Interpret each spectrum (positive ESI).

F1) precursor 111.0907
MAIN PEAKS, above 25% of base peak: 111.0918 [C6H11N2+ precursor] 70.0649 [C4H8N+ loss of C2H3N]
OTHER PEAKS, below 25%: 96.0664 73.9387 72.0809 69.0697 [C5H9+ loss of CH2N2] 55.0539 [C4H7+ loss of C2H4N2]
Call: Composition C6H11N2+; not identified further. It comes off at 23.5 min.

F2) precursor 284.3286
MAIN PEAKS, above 25% of base peak: 284.3320 [C19H42N+ precursor]
OTHER PEAKS, below 25%: 71.0855 [C5H11+] 60.0807 [C3H10N+] 57.0700 [C4H9+]
Call: Likely formula C19H42N ([M]+, ion C19H42N+). Class: Organonitrogen compounds. It comes off at 24.7 min.
Structure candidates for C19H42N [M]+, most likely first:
- 18% cetrimonium, CCCCCCCCCCCCCCCC[N+](C)(C)C
- 82% other

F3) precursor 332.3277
MAIN PEAKS, above 25% of base peak: 332.3319 [C23H42N+ precursor] 240.2692 [C16H34N+ loss of C7H8] 91.0545 [C7H7+] 58.0649 [C3H8N+]
OTHER PEAKS, below 25%: 241.2726 212.2366 120.0886 119.0860 [C9H11+] 92.0576 57.0701
Call: Composition C23H42N+; not identified further. Class: Benzene and substituted derivatives. It comes off at 24.4 min.

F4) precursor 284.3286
MAIN PEAKS, above 25% of base peak: 284.3315 [C19H42N+ precursor]
OTHER PEAKS, below 25%: 268.1877 256.1627 247.0893 238.1570 205.9378 138.1280 106.0858 88.0769 85.1005 [C6H13+ loss of C13H29N] 71.0838 60.0807 [C3H10N+] 58.0648 [C3H8N+] 57.0694 [C4H9+]
Call: Likely formula C19H42N ([M]+, ion C19H42N+). Class: Organonitrogen compounds. It comes off at 25.2 min.
Structure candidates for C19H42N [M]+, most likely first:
- 17% cetrimonium, CCCCCCCCCCCCCCCC[N+](C)(C)C
- 83% other

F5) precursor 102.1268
MAIN PEAKS, above 25% of base peak: 102.1272 [C6H16N+ precursor] 74.0963 [C4H12N+ loss of C2H4] 58.0645 [C3H8N+ loss of C3H8]
OTHER PEAKS, below 25%: 78.0395 75.0928 72.0808 [C4H10N+ loss of C2H6] 62.0416 61.0395 60.0820 59.0687
Call: Likely formula C6H15N ([M+H]+, ion C6H16N+). Class: Organonitrogen compounds. It comes off at 20.2 min.
Structure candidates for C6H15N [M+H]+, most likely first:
- 45% Triethylamine, CCN(CC)CC
- 55% other

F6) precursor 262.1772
MAIN PEAKS, above 25% of base peak: 262.1805 [C16H24NO2+ precursor]
OTHER PEAKS, below 25%: 246.1636 245.1512 232.1336 [C14H18NO2+ loss of C2H6] 230.1271 225.1517 [C16H19N+•] 224.2092 223.2078 219.1248 [C13H17NO2+•] 215.1057 189.0909 [C12H13O2+ loss of C4H11N] 167.1446 139.1142 126.0901 121.1016 [C9H13+ loss of C7H11NO2] 105.0700 [C8H9+ loss of C8H15NO2] 95.0863 [C7H11+ loss of C9H13NO2] 69.0683 69.0332 [C4H5O+ loss of C12H19NO] 59.0483 [C3H7O+] 58.0645 [C3H8N+] 57.0701 [C4H9+]
Call: Composition C16H24NO2+; not identified further. It comes off at 26.3 min.

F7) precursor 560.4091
MAIN PEAKS, above 25% of base peak: 305.2462 [C20H33O2+] 261.2215 [C18H29O+] 165.0917 [C10H13O2+] 133.0857 121.0648 [C8H9O+] 89.0603 71.0849 [C5H11+]
OTHER PEAKS, below 25%: 404.2311 403.2321 [C20H35O8+ loss of C10H23N] 306.2511 221.1403 209.1191 177.1122 166.0925 147.0821 139.0730 134.0891 107.0688 93.0693 [C7H9+] 87.0434 [C4H7O2+] 85.1019 [C6H13+] 57.0704 [C4H9+]
Call: Likely formula C30H54O8 ([M+NH4]+, ion C30H58NO8+). It comes off at 27.9 min.

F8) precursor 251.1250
MAIN PEAKS, above 25% of base peak: 177.1276 [C12H17O+ loss of C2H2O3] 97.0651 [C6H9O+ loss of C8H10O3] 57.0698 [C4H9+ loss of C10H10O4]
OTHER PEAKS, below 25%: 209.9349 205.1229 [C13H17O2+ loss of CH2O2] 196.0650 195.0635 178.1322 163.1117 [C11H15O+ loss of C3H4O3] 159.1174 [C12H15+ loss of C2H4O4] 149.0591 [C9H9O2+ loss of C5H10O2] 135.0786 135.0437 [C8H7O2+ loss of C6H12O2] 108.0891 107.0846 93.0692 [C7H9+ loss of C7H10O4] 91.0548 [C7H7+ loss of C7H12O4] 81.0701 [C6H9+ loss of C8H10O4] 69.0699 [C5H9+ loss of C9H10O4] 69.0325 68.9973 [C3HO2+ loss of C11H18O2] 58.0722
Call: Likely formula C14H18O4 ([M+H]+, ion C14H19O4+). It comes off at 23.0 min.
Structure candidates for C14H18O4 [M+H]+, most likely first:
- 10% 3,6-ditert-butylfuro[3,2-b]furan-2,5-dione, CC(C)(C)C1=C2OC(=O)C(C(C)(C)C)=C2OC1=O
- 7% 1,4-ditert-butylfuro[3,4-c]furan-3,6-dione, CC(C)(C)C1=C2C(=O)OC(C(C)(C)C)=C2C(=O)O1
- 6% C=CC1(C)COC(=O)C12OC(C(C)CC)=CC2=O
- 77% other

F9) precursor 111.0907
MAIN PEAKS, above 25% of base peak: 111.0920 [C6H11N2+ precursor] 70.0647 [C4H8N+ loss of C2H3N]
OTHER PEAKS, below 25%: 84.0821 74.0963 72.0807 [C4H10N+ loss of C2HN] 69.0697 [C5H9+ loss of CH2N2] 69.0438 [C3H5N2+ loss of C3H6] 69.0323 55.0164
Call: Composition C6H11N2+; not identified further. It comes off at 24.0 min.

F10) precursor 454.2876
MAIN PEAKS, above 25% of base peak: 314.2787 313.2737 [C19H37O3+ loss of C2H8NO4P]
OTHER PEAKS, below 25%: 413.2608 393.2394 384.4196 315.2826 315.1798 313.9166 282.2801 [C18H36NO+ loss of C3H9O6P] 261.1051 155.0117 149.1273 107.9668 101.0590 91.0752 89.0605 [C4H9O2+] 87.0915 85.0995 71.0846 [C5H11+] 62.0592 [C2H8NO+] 57.0703 [C4H9+] 57.0331
Call: [M+H]+ of LPE 16:0, C21H44NO7P (rule-based lipid annotation). It comes off at 24.6 min.

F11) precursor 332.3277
MAIN PEAKS, above 25% of base peak: 332.3317 [C23H42N+ precursor] 240.2690 [C16H34N+ loss of C7H8] 119.0855 [C9H11+] 91.0548 [C7H7+] 58.0646 [C3H8N+]
OTHER PEAKS, below 25%: 293.2853 293.1458 277.2502 277.0016 241.2770 213.2424 212.2368 [C14H30N+ loss of C9H12] 152.1345 139.0743 120.0889 109.1007 [C8H13+] 95.0834 93.0711 92.0570 85.1006 [C6H13+] 81.0678 59.0486
Call: Composition C23H42N+; not identified further. Class: Benzene and substituted derivatives. It comes off at 25.5 min.

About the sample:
Organism or sample type: Streptomyces sp.
Study design: An endophytic Streptomyces strain from Citrus was cultured in two media and analysed by LC-MS for molecular networking. Culture broth (Meio) and mycelium (Micelio) extracts, some with XAD resin, were compared.
Medium: GYM
Material: mycelium
Strain: CBMAI 2043
Dataset: Endophytic Streptomyces sp. CBMAI 2043
Keywords: Streptomyces, endophytic, Citrus
